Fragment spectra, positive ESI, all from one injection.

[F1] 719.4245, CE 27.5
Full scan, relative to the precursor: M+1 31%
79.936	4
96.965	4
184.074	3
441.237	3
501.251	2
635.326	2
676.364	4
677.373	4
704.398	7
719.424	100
Unassigned. Elutes at 4.5 min.

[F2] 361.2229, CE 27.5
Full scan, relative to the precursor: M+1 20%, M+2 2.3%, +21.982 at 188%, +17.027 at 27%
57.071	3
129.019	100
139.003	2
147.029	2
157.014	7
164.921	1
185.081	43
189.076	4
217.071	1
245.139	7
[M+H]+ of Tributyl citrate (C18H32O7); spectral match. CCCCOC(=O)CC(O)(CC(=O)OCCCC)C(=O)OCCCC. Belongs to Organic acids and derivatives > Carboxylic acids and derivatives. Elutes at 4.5 min.
Assigned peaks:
57.071: C4H9+ from *CCCC
129.019: C5H5O4+
157.014: C6H5O5+
185.081: C9H13O4+

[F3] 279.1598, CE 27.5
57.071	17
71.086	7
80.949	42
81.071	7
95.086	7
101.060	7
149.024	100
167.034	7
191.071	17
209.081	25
C16H23O4+; most likely C16H22O4 as [M+H]+. No structure assigned. Likely class: Benzene and substituted derivatives. (p = 0.95). Elutes at 4.6 min.
Assigned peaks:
57.071: C4H9+
71.086: C5H11+
81.071: C6H9+
95.086: C7H11+
101.060: C5H9O2+
149.024: C8H5O3+
167.034: C8H7O4+
191.071: C11H11O3+ (C5H12O lost)
209.081: C11H13O4+ (C5H10 lost)
Possible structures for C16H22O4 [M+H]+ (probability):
2-O-pentan-2-yl 1-O-propyl benzene-1,2-dicarboxylate, CCCOC(=O)c1ccccc1C(=O)OC(C)CCC 0.06
Dibutyl phthalate, CCCCOC(=O)c1ccccc1C(=O)OCCCC 0.04
Diisobutyl phthalate, CC(C)COC(=O)c1ccccc1C(=O)OCC(C)C 0.03
other 0.87

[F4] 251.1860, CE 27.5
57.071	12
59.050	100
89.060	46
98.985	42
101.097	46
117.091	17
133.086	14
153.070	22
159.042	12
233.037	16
C12H27O5+; most likely C12H26O5 as [M+H]+. No structure assigned. (p = 0.96). Elutes at 4.6 min.
Assigned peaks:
57.071: C4H9+
59.050: C3H7O+
89.060: C4H9O2+
101.097: C6H13O+
117.091: C6H13O2+
133.086: C6H13O3+

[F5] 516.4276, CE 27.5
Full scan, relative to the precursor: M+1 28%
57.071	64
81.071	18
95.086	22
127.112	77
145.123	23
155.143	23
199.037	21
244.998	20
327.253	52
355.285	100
C29H58NO6+; most likely C29H54O6 as [M+NH4]+. No structure assigned. Likely class: Glycerolipids. (p = 0.96). Elutes at 4.6 min.
Assigned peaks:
57.071: C4H9+
81.071: C6H9+
95.086: C7H11+
127.112: C8H15O+
145.123: C8H17O2+
155.143: C10H19O+
355.285: C21H39O4+

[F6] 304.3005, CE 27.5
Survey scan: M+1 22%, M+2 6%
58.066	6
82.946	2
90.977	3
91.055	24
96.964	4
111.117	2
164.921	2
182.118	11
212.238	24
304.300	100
Benzododecinium, CCCCCCCCCCCC[N+](C)(C)Cc1ccccc1 or a close isomer (C21H38N, [M]+). Likely class: Benzene and substituted derivatives. (p = 0.99). Elutes at 4.6 min.
Assigned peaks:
58.066: C3H8N+
91.055: C7H7+
111.117: C8H15+
212.238: C14H30N+ (C7H8 lost)
304.300: precursor
Possible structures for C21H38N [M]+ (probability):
Benzododecinium, CCCCCCCCCCCC[N+](C)(C)Cc1ccccc1 0.99
other 0.01

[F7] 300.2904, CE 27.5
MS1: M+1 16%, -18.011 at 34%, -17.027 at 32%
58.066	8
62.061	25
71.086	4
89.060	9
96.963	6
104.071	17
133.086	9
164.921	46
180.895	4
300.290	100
Lipid: NAE 16:0 (C18H37NO2, [M+H]+). Elutes at 4.7 min.
Assigned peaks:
58.066: C3H8N+
62.061: C2H8NO+
71.086: C5H11+
104.071: C4H10NO2+
300.290: precursor

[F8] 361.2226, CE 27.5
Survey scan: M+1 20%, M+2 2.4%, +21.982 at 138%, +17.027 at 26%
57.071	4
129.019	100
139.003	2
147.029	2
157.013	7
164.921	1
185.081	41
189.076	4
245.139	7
[M+H]+, C18H32O7, O=C(CC(O)(CC(=O)OCCCC)C(=O)OCCCC)OCCCC, Tributyl citrate [level 2]. Class: Organic acids and derivatives / Carboxylic acids and derivatives. Elutes at 4.7 min.
Assigned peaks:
57.071: C4H9+ from *CCCC
129.019: C5H5O4+
157.013: C6H5O5+
185.081: C9H13O4+

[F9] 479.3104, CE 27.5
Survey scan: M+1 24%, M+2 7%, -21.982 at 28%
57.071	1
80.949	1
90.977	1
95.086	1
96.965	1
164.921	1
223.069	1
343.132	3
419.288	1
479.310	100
No annotation. Elutes at 4.7 min.

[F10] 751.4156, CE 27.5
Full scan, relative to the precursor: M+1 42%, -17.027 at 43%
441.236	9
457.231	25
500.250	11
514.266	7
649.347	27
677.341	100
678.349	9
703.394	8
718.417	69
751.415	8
Unassigned. Elutes at 4.7 min.

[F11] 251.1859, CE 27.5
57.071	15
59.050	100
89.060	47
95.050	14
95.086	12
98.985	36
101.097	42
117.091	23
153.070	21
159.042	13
C12H27O5+; most likely C12H26O5 as [M+H]+. No structure assigned. (p = 0.97). Elutes at 4.8 min.
Assigned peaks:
57.071: C4H9+
59.050: C3H7O+
89.060: C4H9O2+
95.050: C6H7O+
95.086: C7H11+
101.097: C6H13O+
117.091: C6H13O2+

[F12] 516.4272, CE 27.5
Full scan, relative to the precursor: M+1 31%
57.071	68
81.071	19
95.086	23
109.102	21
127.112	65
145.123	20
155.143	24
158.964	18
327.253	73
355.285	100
C29H58NO6+; most likely C29H54O6 as [M+NH4]+. No structure assigned. Likely class: Glycerolipids. (p = 0.97). Elutes at 4.8 min.
Assigned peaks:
57.071: C4H9+
81.071: C6H9+
95.086: C7H11+
109.102: C8H13+
127.112: C8H15O+
145.123: C8H17O2+
155.143: C10H19O+
355.285: C21H39O4+

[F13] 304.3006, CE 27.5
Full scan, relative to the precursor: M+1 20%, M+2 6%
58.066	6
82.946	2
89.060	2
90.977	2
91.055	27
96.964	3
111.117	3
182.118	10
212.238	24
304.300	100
Benzododecinium, CCCCCCCCCCCC[N+](C)(C)Cc1ccccc1 or a close isomer (C21H38N, [M]+). Likely class: Benzene and substituted derivatives. (p = 0.98). Elutes at 4.8 min.
Assigned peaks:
58.066: C3H8N+
91.055: C7H7+
111.117: C8H15+
212.238: C14H30N+ (C7H8 lost)
304.300: precursor
Possible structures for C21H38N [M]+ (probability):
Benzododecinium, CCCCCCCCCCCC[N+](C)(C)Cc1ccccc1 0.98
other 0.02

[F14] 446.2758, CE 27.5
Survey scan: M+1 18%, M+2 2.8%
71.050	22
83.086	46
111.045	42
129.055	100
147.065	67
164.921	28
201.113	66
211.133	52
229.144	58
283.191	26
C22H40NO8+; most likely C22H36O8 as [M+NH4]+. No structure assigned. (p = 0.90). Elutes at 4.8 min.
Assigned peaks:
71.050: C4H7O+
83.086: C6H11+
111.045: C6H7O2+
129.055: C6H9O3+
147.065: C6H11O4+
201.113: C10H17O4+
211.133: C12H19O3+
229.144: C12H21O4+
283.191: C16H27O4+
Possible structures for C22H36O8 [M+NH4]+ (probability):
O=C1CCCCC(=O)OCCCCOC(=O)CCCCC(=O)OCCCCCCO1 (in silico) 0.09
CC1(C)COC(=O)CCCCC(=O)OCC(C)(C)COC(=O)CCCCC(=O)OC1 0.04
O=C1CCCCCCC(=O)OCCCCOC(=O)CCCCC(=O)OCCCCO1 (in silico) 0.03
other 0.84

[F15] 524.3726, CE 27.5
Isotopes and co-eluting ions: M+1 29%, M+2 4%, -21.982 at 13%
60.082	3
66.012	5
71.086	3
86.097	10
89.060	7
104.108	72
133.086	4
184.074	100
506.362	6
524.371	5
Level 3: LPC 18:0 | C26H54NO7P | [M+H]+. The spectrum gives chain length, not branching or attachment site. Elutes at 4.9 min.
Assigned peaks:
86.097: C5H12N+
104.108: C5H14NO+
184.074: C5H15NO4P+
506.362: C26H53NO6P+ (H2O lost)
524.371: precursor

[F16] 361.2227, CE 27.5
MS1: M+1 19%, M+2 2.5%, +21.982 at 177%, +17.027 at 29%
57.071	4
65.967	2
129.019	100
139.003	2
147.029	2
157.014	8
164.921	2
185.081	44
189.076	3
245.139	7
Putatively Tributyl citrate (C18H32O7, [M+H]+): CCCCOC(=O)CC(O)(CC(=O)OCCCC)C(=O)OCCCC. (Organic acids and derivatives / Carboxylic acids and derivatives). Elutes at 4.9 min.
Assigned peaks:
57.071: C4H9+ from *CCCC
129.019: C5H5O4+
157.014: C6H5O5+
185.081: C9H13O4+

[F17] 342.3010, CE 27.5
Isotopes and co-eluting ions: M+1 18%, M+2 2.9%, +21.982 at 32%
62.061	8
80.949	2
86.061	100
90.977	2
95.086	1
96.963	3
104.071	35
The ion is C20H40NO3+. (p = 1.00). Elutes at 4.9 min.
Assigned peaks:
62.061: C2H8NO+
86.061: C4H8NO+
104.071: C4H10NO2+

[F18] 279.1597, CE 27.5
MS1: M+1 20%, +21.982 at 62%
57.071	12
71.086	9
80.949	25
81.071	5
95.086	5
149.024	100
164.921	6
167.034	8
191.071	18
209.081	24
C16H23O4+; most likely C16H22O4 as [M+H]+. No structure assigned. Likely class: Benzene and substituted derivatives. (p = 0.96). Elutes at 4.9 min.
Assigned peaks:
57.071: C4H9+
71.086: C5H11+
81.071: C6H9+
95.086: C7H11+
149.024: C8H5O3+
167.034: C8H7O4+
191.071: C11H11O3+ (C5H12O lost)
209.081: C11H13O4+ (C5H10 lost)
Possible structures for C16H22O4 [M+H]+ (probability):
2-O-pentan-2-yl 1-O-propyl benzene-1,2-dicarboxylate, CCCOC(=O)c1ccccc1C(=O)OC(C)CCC 0.06
Dibutyl phthalate, CCCCOC(=O)c1ccccc1C(=O)OCCCC 0.04
Diisobutyl phthalate, CC(C)COC(=O)c1ccccc1C(=O)OCC(C)C 0.03
other 0.87

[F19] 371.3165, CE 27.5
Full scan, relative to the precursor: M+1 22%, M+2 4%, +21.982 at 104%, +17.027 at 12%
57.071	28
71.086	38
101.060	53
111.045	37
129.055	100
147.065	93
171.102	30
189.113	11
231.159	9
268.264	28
C22H42O4, [M+H]+: Di(2-ethylhexyl) adipate or an isomer (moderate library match). CCCCC(CC)COC(=O)CCCCC(=O)OCC(CC)CCCC. (Fatty Acyls). Elutes at 4.9 min.
Assigned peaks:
57.071: C4H9+
71.086: C5H11+
101.060: C5H9O2+
111.045: C6H7O2+
129.055: C6H9O3+
147.065: C6H11O4+

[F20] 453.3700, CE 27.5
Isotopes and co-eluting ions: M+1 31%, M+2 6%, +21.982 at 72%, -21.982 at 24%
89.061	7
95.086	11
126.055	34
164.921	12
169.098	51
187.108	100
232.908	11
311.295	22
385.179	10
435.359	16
Ion formula probably C26H49N2O4+. (p = 0.53). Elutes at 5.0 min.
Assigned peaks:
95.086: C7H11+
126.055: C6H8NO2+
169.098: C8H13N2O2+
187.108: C8H15N2O3+
311.295: C20H39O2+
435.359: C26H47N2O3+ (H2O lost)

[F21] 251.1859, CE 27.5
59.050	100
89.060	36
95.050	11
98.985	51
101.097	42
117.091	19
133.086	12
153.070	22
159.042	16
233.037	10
C12H27O5+; most likely C12H26O5 as [M+H]+. No structure assigned. (p = 0.97). Elutes at 5.0 min.
Assigned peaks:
59.050: C3H7O+
89.060: C4H9O2+
95.050: C6H7O+
101.097: C6H13O+
117.091: C6H13O2+
133.086: C6H13O3+

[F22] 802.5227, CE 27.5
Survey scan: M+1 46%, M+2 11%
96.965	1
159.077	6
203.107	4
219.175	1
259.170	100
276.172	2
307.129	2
Unknown. Elutes at 5.0 min.

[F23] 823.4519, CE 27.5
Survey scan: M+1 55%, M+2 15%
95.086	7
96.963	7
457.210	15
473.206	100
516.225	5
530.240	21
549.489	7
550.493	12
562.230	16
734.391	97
No confident match or formula. Elutes at 5.0 min.

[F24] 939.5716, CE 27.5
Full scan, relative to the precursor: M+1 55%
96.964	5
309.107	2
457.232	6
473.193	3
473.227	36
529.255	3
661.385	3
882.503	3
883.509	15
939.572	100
Unassigned. Elutes at 5.1 min.

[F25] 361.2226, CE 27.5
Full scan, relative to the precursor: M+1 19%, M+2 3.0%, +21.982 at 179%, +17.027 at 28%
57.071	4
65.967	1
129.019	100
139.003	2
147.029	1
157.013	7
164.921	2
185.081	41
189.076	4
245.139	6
C18H32O7, seen as [M+H]+. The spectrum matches Tributyl citrate, CCCCOC(=O)CC(O)(CC(=O)OCCCC)C(=O)OCCCC (MSI level 2). (Organic acids and derivatives > Carboxylic acids and derivatives). Elutes at 5.1 min.
Assigned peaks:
57.071: C4H9+ from *CCCC
129.019: C5H5O4+
157.013: C6H5O5+
185.081: C9H13O4+

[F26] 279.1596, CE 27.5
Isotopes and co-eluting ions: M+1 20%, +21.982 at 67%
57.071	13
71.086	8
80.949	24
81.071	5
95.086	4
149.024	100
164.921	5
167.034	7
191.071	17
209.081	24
C16H23O4+; most likely C16H22O4 as [M+H]+. No structure assigned. Likely class: Benzene and substituted derivatives. (p = 0.97). Elutes at 5.1 min.
Assigned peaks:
57.071: C4H9+
71.086: C5H11+
81.071: C6H9+
95.086: C7H11+
149.024: C8H5O3+
167.034: C8H7O4+
191.071: C11H11O3+ (C5H12O lost)
209.081: C11H13O4+ (C5H10 lost)
Possible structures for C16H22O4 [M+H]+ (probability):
2-O-pentan-2-yl 1-O-propyl benzene-1,2-dicarboxylate, CCCOC(=O)c1ccccc1C(=O)OC(C)CCC 0.06
Dibutyl phthalate, CCCCOC(=O)c1ccccc1C(=O)OCCCC 0.04
Diisobutyl phthalate, CC(C)COC(=O)c1ccccc1C(=O)OCC(C)C 0.03
other 0.87

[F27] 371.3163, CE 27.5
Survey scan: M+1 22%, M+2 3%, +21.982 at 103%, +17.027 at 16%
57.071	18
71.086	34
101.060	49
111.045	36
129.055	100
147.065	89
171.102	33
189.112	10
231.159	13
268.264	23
C22H42O4, [M+H]+: Di(2-ethylhexyl) adipate or an isomer (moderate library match). CCCCC(CC)COC(=O)CCCCC(=O)OCC(CC)CCCC. Compound class: Fatty Acyls. Elutes at 5.1 min.
Assigned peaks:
57.071: C4H9+
71.086: C5H11+
101.060: C5H9O2+
111.045: C6H7O2+
129.055: C6H9O3+
147.065: C6H11O4+

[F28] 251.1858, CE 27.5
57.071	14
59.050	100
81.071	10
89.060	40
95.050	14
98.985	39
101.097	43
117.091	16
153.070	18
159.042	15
C12H27O5+; most likely C12H26O5 as [M+H]+. No structure assigned. (p = 0.97). Elutes at 5.1 min.
Assigned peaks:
57.071: C4H9+
59.050: C3H7O+
81.071: C6H9+
89.060: C4H9O2+
95.050: C6H7O+
101.097: C6H13O+
117.091: C6H13O2+

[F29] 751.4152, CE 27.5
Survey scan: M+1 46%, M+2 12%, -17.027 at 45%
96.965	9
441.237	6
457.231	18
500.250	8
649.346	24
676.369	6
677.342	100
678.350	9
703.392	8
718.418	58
No confident match or formula. Elutes at 5.1 min.

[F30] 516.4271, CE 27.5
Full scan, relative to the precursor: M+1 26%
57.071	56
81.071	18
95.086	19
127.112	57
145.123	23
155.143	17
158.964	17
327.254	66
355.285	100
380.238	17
C29H58NO6+; most likely C29H54O6 as [M+NH4]+. No structure assigned. Likely class: Glycerolipids. (p = 0.97). Elutes at 5.1 min.
Assigned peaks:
57.071: C4H9+
81.071: C6H9+
95.086: C7H11+
127.112: C8H15O+
145.123: C8H17O2+
155.143: C10H19O+
327.254: C19H35O4+
355.285: C21H39O4+

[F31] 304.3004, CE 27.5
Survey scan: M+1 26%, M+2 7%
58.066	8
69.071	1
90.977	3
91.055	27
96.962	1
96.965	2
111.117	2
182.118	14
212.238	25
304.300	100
Benzododecinium, CCCCCCCCCCCC[N+](C)(C)Cc1ccccc1 or a close isomer (C21H38N, [M]+). Likely class: Benzene and substituted derivatives. (p = 0.99). Elutes at 5.2 min.
Assigned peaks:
58.066: C3H8N+
69.071: C5H9+
91.055: C7H7+
111.117: C8H15+
212.238: C14H30N+ (C7H8 lost)
304.300: precursor
Possible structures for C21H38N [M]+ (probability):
Benzododecinium, CCCCCCCCCCCC[N+](C)(C)Cc1ccccc1 0.99
other 0.01

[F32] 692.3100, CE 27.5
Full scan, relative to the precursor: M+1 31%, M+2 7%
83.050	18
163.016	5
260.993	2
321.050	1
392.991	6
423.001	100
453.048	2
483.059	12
Not annotated. Elutes at 5.2 min.

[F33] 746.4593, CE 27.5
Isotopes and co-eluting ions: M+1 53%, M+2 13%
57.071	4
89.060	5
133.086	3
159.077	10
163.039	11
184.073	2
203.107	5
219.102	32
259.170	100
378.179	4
No annotation. Elutes at 5.2 min.

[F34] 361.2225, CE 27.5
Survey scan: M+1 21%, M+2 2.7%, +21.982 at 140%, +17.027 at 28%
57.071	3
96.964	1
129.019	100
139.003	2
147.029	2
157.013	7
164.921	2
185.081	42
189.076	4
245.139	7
[M+H]+, C18H32O7, C(C)CCOC(=O)C(O)(CC(=O)OCCCC)CC(=O)OCCCC, Tributyl citrate [level 2]. Class: Organic acids and derivatives / Carboxylic acids and derivatives. Elutes at 5.3 min.
Assigned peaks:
57.071: C4H9+ from *CCCC
129.019: C5H5O4+
157.013: C6H5O5+
185.081: C9H13O4+

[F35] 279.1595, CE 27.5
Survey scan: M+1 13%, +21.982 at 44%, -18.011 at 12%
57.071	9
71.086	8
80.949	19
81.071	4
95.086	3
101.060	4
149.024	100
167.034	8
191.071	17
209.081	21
C16H23O4+; most likely C16H22O4 as [M+H]+. No structure assigned. Likely class: Benzene and substituted derivatives. (p = 0.97). Elutes at 5.3 min.
Assigned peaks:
57.071: C4H9+
71.086: C5H11+
81.071: C6H9+
149.024: C8H5O3+
167.034: C8H7O4+
191.071: C11H11O3+ (C5H12O lost)
209.081: C11H13O4+ (C5H10 lost)
Possible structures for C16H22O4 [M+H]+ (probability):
2-O-pentan-2-yl 1-O-propyl benzene-1,2-dicarboxylate, CCCOC(=O)c1ccccc1C(=O)OC(C)CCC 0.06
Dibutyl phthalate, CCCCOC(=O)c1ccccc1C(=O)OCCCC 0.04
Diisobutyl phthalate, CC(C)COC(=O)c1ccccc1C(=O)OCC(C)C 0.03
other 0.87

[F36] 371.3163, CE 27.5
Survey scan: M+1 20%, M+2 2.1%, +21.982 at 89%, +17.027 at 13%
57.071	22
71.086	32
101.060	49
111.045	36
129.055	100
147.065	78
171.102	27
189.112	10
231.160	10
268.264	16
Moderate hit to Di(2-ethylhexyl) adipate, CCCCC(CC)COC(=O)CCCCC(=O)OCC(CC)CCCC; C22H42O4 as [M+H]+. The formula is firmer than the structure. Class: Lipids and lipid-like molecules > Fatty Acyls. Elutes at 5.3 min.
Assigned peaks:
57.071: C4H9+
71.086: C5H11+
101.060: C5H9O2+
111.045: C6H7O2+
129.055: C6H9O3+
147.065: C6H11O4+

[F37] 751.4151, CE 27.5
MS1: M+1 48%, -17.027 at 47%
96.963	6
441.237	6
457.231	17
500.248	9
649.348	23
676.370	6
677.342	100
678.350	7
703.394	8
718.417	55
Not annotated. Elutes at 5.3 min.

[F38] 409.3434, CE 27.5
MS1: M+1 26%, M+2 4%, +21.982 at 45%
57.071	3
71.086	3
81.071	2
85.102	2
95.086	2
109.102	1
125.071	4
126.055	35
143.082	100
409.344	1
C24H45N2O3+; most likely C24H44N2O3 as [M+H]+. No structure assigned. (p = 0.89). Elutes at 5.3 min.
Assigned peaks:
126.055: C6H8NO2+
143.082: C6H11N2O2+
409.344: precursor
Possible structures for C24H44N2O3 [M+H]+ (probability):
N-[2-(2,5-dioxopyrrolidin-1-yl)ethyl]octadecanamide, CCCCCCCCCCCCCCCCCC(=O)NCCN1C(=O)CCC1=O 0.49
other 0.51

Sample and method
Organism or sample type: Homo sapiens
Acquired on: Thermo Q Exactive Orbitrap
This injection: clinical group: healthy; extract: acetonitrile phase (polar lipids); material: adipose tissue; extraction phase: ACN; chromatography: Reversed phase; Thermo Accucore C18 (150 x 2.1mm,2.6um); sample source: Abdominal WAT
Data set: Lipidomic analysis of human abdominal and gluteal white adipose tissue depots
